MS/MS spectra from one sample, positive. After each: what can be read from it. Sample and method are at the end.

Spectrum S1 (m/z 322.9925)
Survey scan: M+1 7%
strong (>30%): 127.0390 [C6H7O3+] 109.0284 [C6H5O2+] 98.9842 [H4O4P+] 207.0053 81.0335 [C5H5O+]
medium (5-30%): 322.9928 [C6H13O11P2+ precursor] 67.0180 [C4H3O+] 53.0388 [C4H5+] 304.9827 [C6H11O10P2+ (loss of H2O)] 225.0160 [C6H10O7P+ (loss of H3PO4)]
Identity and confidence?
The ion is C6H13O11P2+. Class: Organooxygen compounds. tR 615 s. Energy setting: 57.
Possible structures for C6H14O12P2 [M+H-H2O]+ (probability): Fosfructose, O=P(O)(O)OCC1OC(O)(COP(=O)(O)O)C(O)C1O, p=0.30 | 1,6-di-O-phosphono-fructose, O=C(COP(=O)(O)O)C(O)C(O)C(O)COP(=O)(O)O, p=0.07 | something else, p=0.63

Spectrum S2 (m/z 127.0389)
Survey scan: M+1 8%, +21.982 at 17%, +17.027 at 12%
strong (>30%): 127.0390 [C6H7O3+ precursor] 109.0284 [C6H5O2+ (loss of H2O)] 53.0025 [C3HO+ (loss of C3H6O2)] 53.0388 [C4H5+ (loss of C2H2O3)] 81.0336 [C5H5O+ (loss of CH2O2)] 99.0440 [C5H7O2+ (loss of CO)]
Annotation?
The ion is C6H7O3+. tR 589 s. Energy setting: 57.

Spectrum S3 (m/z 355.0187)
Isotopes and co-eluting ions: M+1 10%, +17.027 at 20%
strong (>30%): 112.9998 [CH6O4P+] 98.9842 [H4O4P+] 109.0286 [C6H5O2+]
medium (5-30%): 81.0335 [C5H5O+] 257.0418 [C7H14O8P+ (loss of H3PO4)] 355.0204 [C7H17O12P2+ precursor] 53.0389 127.0388 [C6H7O3+] 337.0076 [C7H15O11P2+ (loss of H2O)]
weak (<5%): 239.0316
What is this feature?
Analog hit: Inositol 3,4-bisphosphate | O=P(O)(O)OC1C(O)C(O)C(O)C(O)C1OP(=O)(O)O | [M+H]+ | delta +14.0157 | +CH2. Likely C7H16O12P2, observed as [M+H]+. The scaffold is a hypothesis. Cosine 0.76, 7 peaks. tR 607 s. Energy setting: 57.

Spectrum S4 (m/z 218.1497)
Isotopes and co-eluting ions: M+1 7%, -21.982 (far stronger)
strong (>30%): 84.0808 [C5H10N+] 218.1499 [C9H20N3O3+ precursor] 129.1022 [C6H13N2O+ (loss of C3H7NO2)] 147.1127 [C6H15N2O2+ (loss of C3H5NO)]
medium (5-30%): 130.0862 [C6H12NO2+ (loss of C3H8N2O)] 200.1391 [C9H18N3O2+ (loss of H2O)] 56.0496 [C3H6N+] 201.1232 [C9H17N2O3+ (loss of NH3)] 101.1074 [C5H13N2+]
Identity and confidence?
The ion is C9H20N3O3+. tR 580 s. Energy setting: 57.

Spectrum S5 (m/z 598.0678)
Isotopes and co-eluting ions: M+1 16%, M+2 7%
strong (>30%): 97.0284 [C5H5O2+]
medium (5-30%): 405.0093 [C9H15N2O12P2+] 69.0336 [C4H5O+] 274.9706
weak (<5%): 292.9814 113.0344 307.0325
What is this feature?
The ion is C15H26N3O18P2+. tR 614 s. Energy setting: 57.

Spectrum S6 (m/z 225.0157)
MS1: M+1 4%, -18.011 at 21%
strong (>30%): 127.0389 [C6H7O3+ (loss of H3PO4)] 109.0284 [C6H5O2+] 98.9842 [H4O4P+]
medium (5-30%): 69.0336 [C4H5O+] 81.0335 [C5H5O+] 99.0440 [C5H7O2+] 53.0388 [C4H5+]
weak (<5%): 55.0180 53.0024 71.0492
Which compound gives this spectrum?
The ion is C6H10O7P+. tR 588 s. Energy setting: 57.

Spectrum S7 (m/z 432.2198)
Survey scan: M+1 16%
strong (>30%): 432.2193 [C16H30N7O7+ precursor] 70.0652 [C4H8N+]
medium (5-30%): 84.0444 [C4H6NO+] 102.0552 [C4H8NO2+] 141.0655 [C6H9N2O2+] 159.0764 [C6H11N2O3+] 115.0865 [C5H11N2O+] 112.0867 [C5H10N3+]
weak (<5%): 361.1827 [C13H25N6O6+ (loss of C3H5NO)] 96.0443 [C5H6NO+]
Annotation?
Ion C16H30N7O7+, likely [M+H]+ of C16H29N7O7; structure open. Class: Polypeptides. tR 585 s. Energy setting: 57.
Possible structures for C16H29N7O7 [M+H]+ (probability): CC(NC(=O)C(CCCNC(=N)N)NC(=O)C(CCC(=O)O)NC(=O)CN)C(=O)O (in silico), p=0.07 | CC(NC(=O)C(CCC(=O)O)NC(=O)CN)C(=O)NC(CCCNC(=N)N)C(=O)O (in silico), p=0.03 | something else, p=0.90

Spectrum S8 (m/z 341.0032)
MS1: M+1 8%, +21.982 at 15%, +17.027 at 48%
strong (>30%): 98.9842 [H4O4P+] 81.0335 [C5H5O+] 109.0284 [C6H5O2+]
medium (5-30%): 243.0263 [C6H12O8P+ (loss of H3PO4)] 322.9919 [C6H13O11P2+ (loss of H2O)] 225.0159 127.0390 [C6H7O3+] 341.0028 [C6H15O12P2+ precursor] 53.0389 [C4H5+]
weak (<5%): 207.0041
Best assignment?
The ion is C6H15O12P2+. tR 627 s. Energy setting: 57.

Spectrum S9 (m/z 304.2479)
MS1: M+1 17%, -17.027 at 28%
strong (>30%): 111.1171 [C8H15+] 69.0701 [C5H9+] 100.9671 186.0639 118.8829
Identity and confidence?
The ion is C16H34NO4+. tR 698 s. Energy setting: 57.
Possible structures for C16H30O4 [M+NH4]+ (probability): 2,2,4-Trimethyl-1,3-pentadienol diisobutyrate, CC(C)C(=O)OCC(C)(C)C(OC(=O)C(C)C)C(C)C, p=0.44 | something else, p=0.56

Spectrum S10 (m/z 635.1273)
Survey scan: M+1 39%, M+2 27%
strong (>30%): 635.1299 [C25H22F3N8O7S+ precursor]
medium (5-30%): 506.0901 231.0438 617.1178 [C25H20F3N8O6S+ (loss of H2O)] 560.0947 [C23H17F3N7O5S+ (loss of C2H5NO2)] 185.0383 144.0508 245.0428 142.0346 [C2H8NO6+] 403.0599
What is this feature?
C25H22F3N8O7S+ fits the precursor and fragments; [M+H]+ of C25H21F3N8O7S. Structure not assigned. tR 609 s. Energy setting: 57.

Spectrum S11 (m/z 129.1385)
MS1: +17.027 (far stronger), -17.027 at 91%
strong (>30%): 112.1120 [C7H14N+ (loss of NH3)] 84.0808 [C5H10N+ (loss of C2H7N)] 129.1386 [C7H17N2+ precursor]
medium (5-30%): 55.0540 [C4H7+ (loss of C3H10N2)]
What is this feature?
Ion C7H17N2+, likely [M+H]+ of C7H16N2; structure open. tR 658 s. Energy setting: 57.

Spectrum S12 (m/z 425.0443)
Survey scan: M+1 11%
strong (>30%): 122.0713 [C6H8N3+]
medium (5-30%): 81.0447 [C4H5N2+] 126.0373 [C6H8NS+] 303.9820 425.0437 [C12H19N4O7P2S+ precursor]
weak (<5%): 54.0341 [C3H4N+] 65.0386
Best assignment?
The ion is C12H19N4O7P2S+. tR 619 s. Energy setting: 57.
Possible structures for C12H18N4O7P2S [M+H]+ (probability): Thiamine pyrophosphate, Cc1ncc(C[n+]2csc(CCOP(=O)([O-])OP(=O)(O)O)c2C)c(N)n1, p=0.30 | something else, p=0.70

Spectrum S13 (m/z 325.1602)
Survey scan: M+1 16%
strong (>30%): 163.1075 [C6H15N2O3+] 128.0705 [C6H10NO2+] 325.1600 [C12H25N2O8+ precursor] 82.0651 [C5H8N+] 55.0544 [C4H7+]
medium (5-30%): 100.0756 [C5H10NO+] 56.0496 [C3H6N+] 145.0975 [C6H13N2O2+] 216.7824 74.0235 [C2H4NO2+]
Identity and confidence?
Ion C12H25N2O8+, likely [M+H]+ of C12H24N2O8; structure open. tR 602 s. Energy setting: 57.
Possible structures for C12H24N2O8 [M+H]+ (probability): 5-(beta-galactosyloxy)-lysine, NCC(CCC(N)C(=O)O)OC1OC(CO)C(O)C(O)C1O, p=0.45 | something else, p=0.55

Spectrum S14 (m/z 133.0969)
strong (>30%): 70.0652 [C4H8N+ (loss of CH5NO2)] 91.0584 90.0549 [C3H8NO2+ (loss of C2H5N)] 116.0708 [C5H10NO2+ (loss of NH3)]
medium (5-30%): 100.0108 104.1151
What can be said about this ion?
The ion is C5H13N2O2+. tR 576 s. Energy setting: 57.

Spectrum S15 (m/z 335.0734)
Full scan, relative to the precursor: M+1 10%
strong (>30%): 98.9841 [H4O4P+]
medium (5-30%): 173.0211 [C3H10O6P+] 261.0368 [C6H14O9P+ (loss of C3H6O2)] 335.0738 [C9H20O11P+ precursor] 81.0335 [C5H5O+] 109.0284 [C6H5O2+]
weak (<5%): 163.0601
Which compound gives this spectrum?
Ion C9H20O11P+, likely [M+H]+ of C9H19O11P; structure open. tR 589 s. Energy setting: 57.
Possible structures for C9H19O11P [M+H]+ (probability): Glycerylphosphoinositol, O=P(O)(OCC(O)CO)OC1C(O)C(O)C(O)C(O)C1O, p=0.39 | O=P(O)(OCC(O)CO)OC1OC(CO)C(O)C(O)C1O, p=0.04 | O=P(O)(OC(CO)CO)OC1C(O)C(O)C(O)C(O)C1O (in silico), p=0.03 | something else, p=0.54

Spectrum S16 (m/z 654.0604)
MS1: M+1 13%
strong (>30%): 136.0617 [C5H6N5+]
medium (5-30%): 508.0016 604.0239 [C15H21N5O15P3+ (loss of CH6O2)] 119.0350 [C5H3N4+] 137.0459 [C5H5N4O+] 70.0651 [C4H8N+] 232.0832 [C10H10N5O2+]
weak (<5%): 428.0352 97.0285 [C5H5O2+] 84.0808 [C5H10N+]
Annotation?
Ion C16H27N5O17P3+, likely [M+H]+ of C16H26N5O17P3; structure open. tR 608 s. Energy setting: 57.
Possible structures for C16H26N5O17P3 [M+H]+ (probability): COC1OC(COP(=O)(O)OP(=O)(O)OCC2OC(n3cnc4c(N)ncnc43)C(OP(=O)(O)O)C2O)C(O)C1O (in silico), p=0.09 | CC1OC(OP(=O)(O)OP(=O)(O)OCC2OC(n3cnc4c(N)ncnc43)C(O)C2OP(=O)(O)O)C(O)C(O)C1O (in silico), p=0.05 | CC1OC(OP(=O)(O)OP(=O)(O)OCC2OC(n3cnc4c(N)ncnc43)C(OP(=O)(O)O)C2O)C(O)C(O)C1O (in silico), p=0.05 | something else, p=0.81

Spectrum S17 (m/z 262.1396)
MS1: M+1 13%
strong (>30%): 84.0808 [C5H10N+] 262.1387 [C10H20N3O5+ precursor]
medium (5-30%): 129.1019 [C6H13N2O+] 130.0862 [C6H12NO2+] 88.0392 [C3H6NO2+] 147.1126 [C6H15N2O2+] 56.0496 [C3H6N+] 70.0650 [C4H8N+] 202.9758 245.1125 [C10H17N2O5+ (loss of NH3)]
Which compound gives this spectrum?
Ion C10H20N3O5+, likely [M+H]+ of C10H19N3O5; structure open. tR 594 s. Energy setting: 57.
Possible structures for C10H19N3O5 [M+H]+ (probability): Alpha-Aspartyl-lysine, NCCCCC(NC(=O)C(N)CC(=O)O)C(=O)O, p=0.08 | H-Lys-Asp-OH, NCCCCC(N)C(=O)NC(CC(=O)O)C(=O)O, p=0.04 | something else, p=0.88

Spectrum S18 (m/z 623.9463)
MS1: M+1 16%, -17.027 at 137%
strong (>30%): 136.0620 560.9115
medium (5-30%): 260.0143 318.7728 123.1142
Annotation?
No annotation. tR 638 s. Energy setting: 57.

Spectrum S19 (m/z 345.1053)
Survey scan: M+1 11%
strong (>30%): 173.0920 [C7H13N2O3+] 127.0865 [C6H11N2O+] 345.1053 [C10H22N2O9P+ precursor]
medium (5-30%): 56.0497 [C3H6N+] 72.0444 [C3H6NO+] 156.0654 [C7H10NO3+] 82.0652 [C5H8N+] 110.0601 [C6H8NO+] 83.0603 [C4H7N2+]
weak (<5%): 216.0636 [C5H15NO6P+]
Identity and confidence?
Ion C10H22N2O9P+, likely [M+H]+ of C10H21N2O9P; structure open. tR 582 s. Energy setting: 57.
Possible structures for C10H21N2O9P [M+H]+ (probability): NC(CCC(=O)NCCOP(=O)(O)OCC(O)CO)C(=O)O (in silico), p=0.21 | something else, p=0.79

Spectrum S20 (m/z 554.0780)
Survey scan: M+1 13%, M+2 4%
strong (>30%): 97.0284 [C5H5O2+] 405.0100 [C9H15N2O12P2+]
medium (5-30%): 69.0336 [C4H5O+]
weak (<5%): 274.9723 [C5H9O9P2+] 113.0348 [C4H5N2O2+] 70.0653 189.0421 307.0336 323.9074
Identity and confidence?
The ion is C14H26N3O16P2+. Class: Pyrimidine nucleotides. tR 598 s. Energy setting: 57.

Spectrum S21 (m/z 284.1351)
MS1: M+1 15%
strong (>30%): 110.0713 [C5H8N3+] 267.1083 [C11H15N4O4+ (loss of NH3)] 84.0444 [C4H6NO+] 83.0604 [C4H7N2+]
medium (5-30%): 249.0981 [C11H13N4O3+ (loss of H2O + NH3)] 156.0769 [C6H10N3O2+] 266.1246 [C11H16N5O3+ (loss of H2O)] 56.0497 [C3H6N+] 248.1138 [C11H14N5O2+ (loss of 2 H2O)] 93.0448 [C5H5N2+]
What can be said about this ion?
Ion C11H18N5O4+, likely [M+H]+ of C11H17N5O4; structure open. Class: Carboxylic acids and derivatives. tR 585 s. Energy setting: 57.
Possible structures for C11H17N5O4 [M+H]+ (probability): Histidylglutamine, NC(=O)CCC(NC(=O)C(N)Cc1c[nH]cn1)C(=O)O, p=0.45 | something else, p=0.55

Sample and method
Organism: Homo sapiens
MS platform: Thermo Q Exactive HF hybrid Orbitrap
Sample metadata: time: 4 days; material: A549 cells; treatment: mock infection (DMEM only); strain: A549; genotype: Human
Title: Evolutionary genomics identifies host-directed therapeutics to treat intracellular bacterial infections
